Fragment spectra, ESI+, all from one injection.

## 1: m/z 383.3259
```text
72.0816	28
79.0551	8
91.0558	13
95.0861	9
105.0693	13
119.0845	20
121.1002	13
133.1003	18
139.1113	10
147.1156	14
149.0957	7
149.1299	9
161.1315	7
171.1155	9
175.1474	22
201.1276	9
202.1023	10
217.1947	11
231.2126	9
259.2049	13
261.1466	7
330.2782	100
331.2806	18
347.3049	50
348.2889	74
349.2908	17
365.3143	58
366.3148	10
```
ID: C22H43N2O3+; most likely C22H42N2O3 as [M+H]+. No structure assigned. Confidence 0.95. Observed at 295 s.
Peaks: m/z 72.0816 C4H10N+ | m/z 79.0551 C6H7+ | m/z 95.0861 C7H11+ | m/z 105.0693 C8H9+ | m/z 119.0845 C9H11+ | m/z 121.1002 C9H13+ | m/z 133.1003 C10H13+ | m/z 139.1113 C9H15O+ | m/z 149.0957 C10H13O+ | m/z 161.1315 C12H17+ | m/z 175.1474 C13H19+ | m/z 201.1276 C14H17O+ | m/z 330.2782 C22H36NO+ (loss of 2 H2O + NH3) | m/z 347.3049 C22H39N2O+ (loss of 2 H2O) | m/z 348.2889 C22H38NO2+ (loss of H2O + NH3) | m/z 365.3143 C22H41N2O2+ (loss of H2O)

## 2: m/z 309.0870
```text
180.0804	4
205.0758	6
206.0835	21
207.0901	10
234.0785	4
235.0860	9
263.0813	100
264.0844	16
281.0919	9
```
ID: Ion formula C17H13N2O4+; adduct and structure open. Confidence 1.00. Observed at 273 s.
Peaks: m/z 180.0804 C13H10N+ | m/z 205.0758 C14H9N2+ | m/z 206.0835 C14H10N2+• | m/z 235.0860 C15H11N2O+ (loss of C2H2O3) | m/z 263.0813 C16H11N2O2+ (loss of CH2O2) | m/z 281.0919 C16H13N2O3+ (loss of CO)

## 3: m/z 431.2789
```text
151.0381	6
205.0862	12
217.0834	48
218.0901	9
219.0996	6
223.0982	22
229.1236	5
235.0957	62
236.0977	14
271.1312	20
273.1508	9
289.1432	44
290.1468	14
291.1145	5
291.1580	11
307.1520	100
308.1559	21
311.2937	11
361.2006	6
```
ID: C26H39O5+; most likely C26H38O5 as [M+H]+. No structure assigned. Confidence 0.94. Observed at 478 s.
Structure candidates for C26H38O5 [M+H]+, most likely first: Lupulone C, CC(C)=CCC1(CC=C(C)C)C(=O)C(C(=O)CC(C)C)=C2OC(C(C)(C)O)CC2=C1O 31% | CCC(C)C(=O)C1=C(O)C(CC=C(C)C)=C2OC(C(C)(C)O)CC2(CC=C(C)C)C1=O (in silico) 7% | CCC(C)C(=O)C1=C2OC(C(C)(C)O)CC2=C(O)C(CC=C(C)C)(CC=C(C)C)C1=O 5% | something else 57%
Peaks: m/z 151.0381 C8H7O3+ | m/z 205.0862 C12H13O3+ | m/z 223.0982 C12H15O4+ | m/z 229.1236 C15H17O2+ | m/z 235.0957 C13H15O4+ | m/z 271.1312 C17H19O3+ | m/z 289.1432 C17H21O4+ | m/z 291.1580 C17H23O4+ | m/z 307.1520 C17H23O5+ | m/z 361.2006 C21H29O5+ (loss of C5H10)

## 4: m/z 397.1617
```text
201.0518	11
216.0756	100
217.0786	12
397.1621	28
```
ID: [M+Na]+ of 4-[2-(2,6-dimethoxy-4-prop-2-enylphenoxy)-1-hydroxypropyl]-2-methoxyphenol (C21H26O6); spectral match. C=CCc1cc(OC)c(OC(C)C(O)c2ccc(O)c(OC)c2)c(OC)c1. Observed at 371 s.
Peaks: m/z 201.0518 C10H10NaO3+ | m/z 216.0756 C11H13NaO3+• | m/z 397.1621 C21H26NaO6+ precursor

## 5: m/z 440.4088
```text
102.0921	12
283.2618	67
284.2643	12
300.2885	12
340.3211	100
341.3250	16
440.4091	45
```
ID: C27H54NO3+; most likely C27H53NO3 as [M+H]+. No structure assigned. Confidence 0.97. Observed at 466 s.
Structure candidates for C27H53NO3 [M+H]+, most likely first: CCCCCCCCCCCCCCCC(=O)OCCN1C(C)(C)CC(O)CC1(C)C (in silico) 21% | something else 79%
Peaks: m/z 102.0921 C5H12NO+ | m/z 283.2618 C18H35O2+ | m/z 300.2885 C18H38NO2+ | m/z 340.3211 C21H42NO2+ | m/z 440.4091 C27H54NO3+ precursor

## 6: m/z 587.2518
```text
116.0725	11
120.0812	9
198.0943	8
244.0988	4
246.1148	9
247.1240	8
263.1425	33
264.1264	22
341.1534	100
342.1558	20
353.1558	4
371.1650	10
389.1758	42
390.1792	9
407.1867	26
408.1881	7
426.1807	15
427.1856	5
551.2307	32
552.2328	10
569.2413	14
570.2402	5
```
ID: Ion C30H32FN8O4+; neutral C30H31FN8O4, RDBE 19; structure open. Observed at 169 s.
Peaks: m/z 551.2307 C30H28FN8O2+ (loss of 2 H2O) | m/z 569.2413 C30H30FN8O3+ (loss of H2O)

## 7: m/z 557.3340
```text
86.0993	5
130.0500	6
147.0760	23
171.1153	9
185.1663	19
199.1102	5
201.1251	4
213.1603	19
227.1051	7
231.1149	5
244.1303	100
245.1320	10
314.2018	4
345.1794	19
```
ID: C25H45N6O8+; most likely C25H44N6O8 as [M+H]+. No structure assigned. Confidence 0.98. Observed at 145 s.
Peaks: m/z 130.0500 C5H8NO3+ | m/z 147.0760 C5H11N2O3+ | m/z 213.1603 C11H21N2O2+ | m/z 244.1303 C10H18N3O4+ | m/z 314.2018 C10H28N5O6+

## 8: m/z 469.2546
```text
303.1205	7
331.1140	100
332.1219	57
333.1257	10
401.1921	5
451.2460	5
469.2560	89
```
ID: C26H38NaO6+; most likely C26H38O6 as [M+Na]+. No structure assigned. Confidence 0.94. Observed at 385 s.
Peaks: m/z 303.1205 C15H20NaO5+ | m/z 331.1140 C16H20NaO6+ | m/z 332.1219 C16H21NaO6+• | m/z 401.1921 C21H30NaO6+ (loss of C5H8) | m/z 451.2460 C26H36NaO5+ (loss of H2O) | m/z 469.2560 C26H38NaO6+ precursor

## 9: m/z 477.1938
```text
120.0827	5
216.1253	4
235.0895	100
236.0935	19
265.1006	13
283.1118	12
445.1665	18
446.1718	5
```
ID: Unassigned. Observed at 213 s.

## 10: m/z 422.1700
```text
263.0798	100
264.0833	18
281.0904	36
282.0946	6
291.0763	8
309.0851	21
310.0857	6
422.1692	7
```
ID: C23H24N3O5+; most likely C23H23N3O5 as [M+H]+. No structure assigned. Confidence 0.90. Observed at 356 s.
Structure candidates for C23H23N3O5 [M+H]+, most likely first: CC(C)CC(NC(=O)c1cc2c([nH]c3ccccc32)c(-c2ccc(CO)o2)n1)C(=O)O (in silico) 11% | CCC(C)C(NC(=O)c1cc2c([nH]c3ccccc32)c(-c2ccc(CO)o2)n1)C(=O)O (in silico) 8% | something else 81%
Peaks: m/z 263.0798 C16H11N2O2+ | m/z 281.0904 C16H13N2O3+ | m/z 291.0763 C17H11N2O3+ | m/z 309.0851 C17H13N2O4+ | m/z 422.1692 C23H24N3O5+ precursor

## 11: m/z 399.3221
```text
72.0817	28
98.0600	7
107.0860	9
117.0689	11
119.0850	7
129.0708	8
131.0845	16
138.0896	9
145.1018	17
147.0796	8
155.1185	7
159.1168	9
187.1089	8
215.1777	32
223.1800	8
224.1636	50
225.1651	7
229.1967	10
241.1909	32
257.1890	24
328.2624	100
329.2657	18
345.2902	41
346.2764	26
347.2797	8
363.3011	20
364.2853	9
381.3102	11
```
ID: C22H43N2O4+; most likely C22H42N2O4 as [M+H]+. No structure assigned. Confidence 0.91. Observed at 270 s.
Peaks: m/z 72.0817 C4H10N+ | m/z 98.0600 C5H8NO+ | m/z 107.0860 C8H11+ | m/z 117.0689 C9H9+ | m/z 119.0850 C9H11+ | m/z 129.0708 C10H9+ | m/z 131.0845 C10H11+ | m/z 145.1018 C11H13+ | m/z 147.0796 C10H11O+ | m/z 155.1185 C8H15N2O+ | m/z 159.1168 C12H15+ | m/z 187.1089 C8H15N2O3+ | m/z 223.1800 C13H23N2O+ | m/z 224.1636 C13H22NO2+ | m/z 241.1909 C13H25N2O2+ | m/z 328.2624 C22H34NO+ (loss of H9NO3) | m/z 345.2902 C22H37N2O+ (loss of 3 H2O) | m/z 346.2764 C22H36NO2+ (loss of 2 H2O + NH3) | m/z 363.3011 C22H39N2O2+ (loss of 2 H2O) | m/z 364.2853 C22H38NO3+ (loss of H2O + NH3) | m/z 381.3102 C22H41N2O3+ (loss of H2O)

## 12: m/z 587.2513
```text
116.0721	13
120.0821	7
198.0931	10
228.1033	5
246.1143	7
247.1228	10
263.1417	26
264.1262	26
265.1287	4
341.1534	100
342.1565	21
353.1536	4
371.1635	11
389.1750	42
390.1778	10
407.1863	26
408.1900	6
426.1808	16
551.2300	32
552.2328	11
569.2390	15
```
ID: Formula C30H31FN8O4 ([M+H]+), rings plus double bonds: 19. No structure assigned. Observed at 180 s.
Peaks: m/z 120.0821 C5H11FNO+ | m/z 551.2300 C30H28FN8O2+ (loss of 2 H2O) | m/z 569.2390 C30H30FN8O3+ (loss of H2O)

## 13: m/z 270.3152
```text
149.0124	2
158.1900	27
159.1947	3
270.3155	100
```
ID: Ion formula C18H40N+; adduct and structure open. Confidence 1.00. Observed at 402 s.
Peaks: m/z 158.1900 C10H24N+ | m/z 270.3155 C18H40N+ precursor

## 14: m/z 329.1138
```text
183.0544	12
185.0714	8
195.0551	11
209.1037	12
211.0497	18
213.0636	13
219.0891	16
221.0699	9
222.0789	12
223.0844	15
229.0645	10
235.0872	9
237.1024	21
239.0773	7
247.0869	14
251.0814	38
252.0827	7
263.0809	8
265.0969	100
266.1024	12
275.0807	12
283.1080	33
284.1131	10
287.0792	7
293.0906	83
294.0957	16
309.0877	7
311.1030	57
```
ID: C17H17N2O5+; most likely C17H16N2O5 as [M+H]+. No structure assigned. Confidence 0.99. Observed at 272 s.
Structure candidates for C17H16N2O5 [M+H]+, most likely first: O=C(O)c1cc2c([nH]c3ccccc32)c(C(=O)CCC(O)CO)n1 (in silico) 17% | something else 83%
Peaks: m/z 183.0544 C11H7N2O+ | m/z 185.0714 C11H9N2O+ | m/z 195.0551 C12H7N2O+ | m/z 211.0497 C12H7N2O2+ | m/z 213.0636 C9H11NO5+• | m/z 219.0891 C12H13NO3+• | m/z 221.0699 C14H9N2O+ | m/z 222.0789 C14H10N2O+• | m/z 223.0844 C11H13NO4+• | m/z 235.0872 C15H11N2O+ (loss of C2H6O4) | m/z 237.1024 C15H13N2O+ (loss of C2H4O4) | m/z 247.0869 C16H11N2O+ (loss of CH6O4) | m/z 251.0814 C15H11N2O2+ (loss of C2H6O3) | m/z 263.0809 C16H11N2O2+ (loss of CH6O3) | m/z 265.0969 C16H13N2O2+ (loss of CH2O2 + H2O) | m/z 275.0807 C17H11N2O2+ (loss of 3 H2O) | m/z 283.1080 C16H15N2O3+ (loss of CH2O2) | m/z 293.0906 C17H13N2O3+ (loss of 2 H2O) | m/z 311.1030 C17H15N2O4+ (loss of H2O)

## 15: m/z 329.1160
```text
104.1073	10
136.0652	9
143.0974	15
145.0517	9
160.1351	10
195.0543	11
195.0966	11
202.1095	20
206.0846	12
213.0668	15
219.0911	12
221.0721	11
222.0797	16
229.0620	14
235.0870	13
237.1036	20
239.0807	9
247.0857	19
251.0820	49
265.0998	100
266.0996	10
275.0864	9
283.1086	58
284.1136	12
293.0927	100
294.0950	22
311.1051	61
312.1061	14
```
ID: C17H17N2O5+; most likely C17H16N2O5 as [M+H]+. No structure assigned. Class: Harmala alkaloids. Confidence 0.97. Observed at 258 s.
Structure candidates for C17H16N2O5 [M+H]+, most likely first: O=C(O)c1cc2c([nH]c3ccccc32)c(C(=O)CCC(O)CO)n1 (in silico) 17% | something else 83%
Peaks: m/z 195.0543 C12H7N2O+ | m/z 202.1095 C12H14N2O+• | m/z 206.0846 C14H10N2+• | m/z 213.0668 C12H9N2O2+ | m/z 219.0911 C15H11N2+ | m/z 221.0721 C14H9N2O+ | m/z 222.0797 C14H10N2O+• | m/z 229.0620 C12H9N2O3+ | m/z 235.0870 C15H11N2O+ (loss of C2H6O4) | m/z 237.1036 C15H13N2O+ (loss of C2H4O4) | m/z 239.0807 C14H11N2O2+ (loss of C3H6O3) | m/z 247.0857 C16H11N2O+ (loss of CH6O4) | m/z 251.0820 C15H11N2O2+ (loss of C2H6O3) | m/z 283.1086 C16H15N2O3+ (loss of CH2O2) | m/z 293.0927 C17H13N2O3+ (loss of 2 H2O) | m/z 311.1051 C17H15N2O4+ (loss of H2O)

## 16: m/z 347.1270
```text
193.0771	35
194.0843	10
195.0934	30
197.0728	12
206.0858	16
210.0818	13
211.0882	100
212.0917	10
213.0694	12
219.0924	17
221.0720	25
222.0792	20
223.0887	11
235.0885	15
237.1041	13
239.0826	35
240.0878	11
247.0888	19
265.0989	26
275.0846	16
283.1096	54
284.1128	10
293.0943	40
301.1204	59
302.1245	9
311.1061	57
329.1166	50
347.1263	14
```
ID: C17H19N2O6+; most likely C17H18N2O6 as [M+H]+. No structure assigned. Confidence 0.99. Observed at 161 s.
Structure candidates for C17H18N2O6 [M+H]+, most likely first: O=C(O)c1cc2c([nH]c3ccccc32)c(C(O)CC(O)C(O)CO)n1 (in silico) 14% | something else 86%
Peaks: m/z 193.0771 C13H9N2+ | m/z 194.0843 C13H10N2+• | m/z 211.0882 C13H11N2O+ | m/z 219.0924 C15H11N2+ | m/z 221.0720 C14H9N2O+ | m/z 222.0792 C14H10N2O+• | m/z 239.0826 C14H11N2O2+ | m/z 265.0989 C16H13N2O2+ (loss of CH6O4) | m/z 283.1096 C16H15N2O3+ (loss of CH2O2 + H2O) | m/z 293.0943 C17H13N2O3+ (loss of 3 H2O) | m/z 301.1204 C16H17N2O4+ (loss of CH2O2) | m/z 347.1263 C17H19N2O6+ precursor

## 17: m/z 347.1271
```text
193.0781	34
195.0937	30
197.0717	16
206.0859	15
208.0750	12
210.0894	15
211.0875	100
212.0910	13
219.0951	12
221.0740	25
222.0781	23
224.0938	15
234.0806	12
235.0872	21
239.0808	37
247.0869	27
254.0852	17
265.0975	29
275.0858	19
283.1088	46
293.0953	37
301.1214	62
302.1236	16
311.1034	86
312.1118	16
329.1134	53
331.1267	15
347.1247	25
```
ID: C17H19N2O6+; most likely C17H18N2O6 as [M+H]+. No structure assigned. Confidence 0.98. Observed at 150 s.
Structure candidates for C17H18N2O6 [M+H]+, most likely first: O=C(O)c1cc2c([nH]c3ccccc32)c(C(O)CC(O)C(O)CO)n1 (in silico) 14% | something else 86%
Peaks: m/z 197.0717 C12H9N2O+ | m/z 208.0750 C14H10NO+ | m/z 210.0894 C11H14O4+• | m/z 211.0875 C13H11N2O+ | m/z 222.0781 C14H10N2O+• | m/z 224.0938 C14H12N2O+• | m/z 234.0806 C15H10N2O+• | m/z 235.0872 C15H11N2O+ | m/z 239.0808 C14H11N2O2+ | m/z 247.0869 C16H11N2O+ | m/z 265.0975 C16H13N2O2+ (loss of CH6O4) | m/z 283.1088 C16H15N2O3+ (loss of CH2O2 + H2O) | m/z 311.1034 C17H15N2O4+ (loss of 2 H2O) | m/z 312.1118 C17H16N2O4+• | m/z 329.1134 C17H17N2O5+ (loss of H2O) | m/z 347.1247 C17H19N2O6+ precursor

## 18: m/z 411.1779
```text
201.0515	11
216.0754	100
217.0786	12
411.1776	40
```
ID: C22H28NaO6+; most likely C22H28O6 as [M+Na]+. No structure assigned. Confidence 0.98. Observed at 396 s.
Structure candidates for C22H28O6 [M+Na]+, most likely first: C=CCc1cc(OC)c(OC(C)C(O)c2ccc(OC)c(OC)c2)c(OC)c1 30% | C=CCc1cc(OC)c(OC(C)C(OC)c2ccc(O)c(OC)c2)c(OC)c1 19% | something else 51%
Peaks: m/z 201.0515 C10H10NaO3+ | m/z 216.0754 C11H13NaO3+• | m/z 411.1776 C22H28NaO6+ precursor

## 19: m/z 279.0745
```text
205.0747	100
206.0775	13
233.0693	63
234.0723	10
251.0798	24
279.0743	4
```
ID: C16H11N2O3+; most likely C16H10N2O3 as [M+H]+. No structure assigned. Confidence 0.99. Observed at 306 s.
Structure candidates for C16H10N2O3 [M+H]+, most likely first: 1-(furan-3-yl)-9H-pyrido[3,4-b]indole-3-carboxylic acid, O=C(O)c1cc2c([nH]c3ccccc32)c(-c2ccoc2)n1 34% | Dehydroxymethylflazine, O=C(O)c1cc2c([nH]c3ccccc32)c(-c2ccco2)n1 8% | 11-oxo-5,10-dihydroindolo[3,2-b]quinoline-9-carboxylic acid, O=C(O)c1cccc2c1[nH]c1c(=O)c3ccccc3[nH]c12 5% | O=C(O)c1ccnc2cc(-c3cc4ccccc4o3)[nH]c12 4% | something else 49%
Peaks: m/z 205.0747 C14H9N2+ (loss of C2H2O3) | m/z 233.0693 C15H9N2O+ (loss of CH2O2) | m/z 251.0798 C15H11N2O2+ (loss of CO) | m/z 279.0743 C16H11N2O3+ precursor

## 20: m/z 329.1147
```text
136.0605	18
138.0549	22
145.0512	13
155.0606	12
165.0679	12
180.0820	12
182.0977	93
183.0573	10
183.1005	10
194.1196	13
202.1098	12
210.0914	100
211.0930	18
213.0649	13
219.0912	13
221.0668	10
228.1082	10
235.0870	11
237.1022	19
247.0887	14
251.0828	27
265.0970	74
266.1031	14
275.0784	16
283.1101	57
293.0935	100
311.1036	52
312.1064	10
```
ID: C17H17N2O5+; most likely C17H16N2O5 as [M+H]+. No structure assigned. Class: Harmala alkaloids. Confidence 0.91. Observed at 259 s.
Structure candidates for C17H16N2O5 [M+H]+, most likely first: O=C(O)c1cc2c([nH]c3ccccc32)c(C(=O)CCC(O)CO)n1 (in silico) 17% | something else 83%
Peaks: m/z 136.0605 C4H10NO4+ | m/z 138.0549 C7H8NO2+ | m/z 145.0512 C9H7NO+• | m/z 155.0606 C10H7N2+ | m/z 180.0820 C13H10N+ | m/z 182.0977 C13H12N+ | m/z 202.1098 C12H14N2O+• | m/z 210.0914 C14H12NO+ | m/z 213.0649 C12H9N2O2+ | m/z 219.0912 C15H11N2+ | m/z 221.0668 C11H11NO4+• | m/z 235.0870 C15H11N2O+ (loss of C2H6O4) | m/z 237.1022 C15H13N2O+ (loss of C2H4O4) | m/z 251.0828 C15H11N2O2+ (loss of C2H6O3) | m/z 265.0970 C16H13N2O2+ (loss of CH2O2 + H2O) | m/z 275.0784 C14H13NO5+• | m/z 293.0935 C17H13N2O3+ (loss of 2 H2O) | m/z 311.1036 C17H15N2O4+ (loss of H2O)

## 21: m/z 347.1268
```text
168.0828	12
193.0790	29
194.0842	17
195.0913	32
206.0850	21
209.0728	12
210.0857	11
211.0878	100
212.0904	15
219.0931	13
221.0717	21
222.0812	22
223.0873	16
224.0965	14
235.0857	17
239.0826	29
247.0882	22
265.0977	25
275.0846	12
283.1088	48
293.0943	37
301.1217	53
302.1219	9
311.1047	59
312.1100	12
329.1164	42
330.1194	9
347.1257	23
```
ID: C17H19N2O6+; most likely C17H18N2O6 as [M+H]+. No structure assigned. Confidence 0.99. Observed at 151 s.
Structure candidates for C17H18N2O6 [M+H]+, most likely first: O=C(O)c1cc2c([nH]c3ccccc32)c(C(O)CC(O)C(O)CO)n1 (in silico) 14% | something else 86%
Peaks: m/z 194.0842 C13H10N2+• | m/z 195.0913 C13H11N2+ | m/z 206.0850 C14H10N2+• | m/z 211.0878 C13H11N2O+ | m/z 219.0931 C15H11N2+ | m/z 221.0717 C14H9N2O+ | m/z 223.0873 C14H11N2O+ | m/z 235.0857 C15H11N2O+ | m/z 239.0826 C14H11N2O2+ | m/z 247.0882 C16H11N2O+ | m/z 265.0977 C16H13N2O2+ (loss of CH6O4) | m/z 283.1088 C16H15N2O3+ (loss of CH2O2 + H2O) | m/z 293.0943 C17H13N2O3+ (loss of 3 H2O) | m/z 311.1047 C17H15N2O4+ (loss of 2 H2O) | m/z 347.1257 C17H19N2O6+ precursor

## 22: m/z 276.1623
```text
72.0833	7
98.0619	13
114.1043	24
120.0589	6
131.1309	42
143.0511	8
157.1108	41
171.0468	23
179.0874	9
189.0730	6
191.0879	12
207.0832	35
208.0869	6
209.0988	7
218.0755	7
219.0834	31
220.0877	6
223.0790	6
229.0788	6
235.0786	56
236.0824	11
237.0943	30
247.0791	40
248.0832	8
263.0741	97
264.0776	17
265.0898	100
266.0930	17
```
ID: Unassigned. Observed at 208 s.

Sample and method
Source given for the study: food fermentation metagenome
Mass spectrometer: maXis
Preparation in this study: Standard ethanol extraction; C18 reversed-phase UHPLC; Bruker maXis Impact QTOF, positive mode data-dependent MS/MS.
Run details: material: pumpkin beer home brew AS sample; extract: ethanol; beverage type: grain/grass; method: C18 UHPLC, positive mode, maXis Impact
Study: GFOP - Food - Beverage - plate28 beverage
Keywords: food, beverage, GFOP
MassIVE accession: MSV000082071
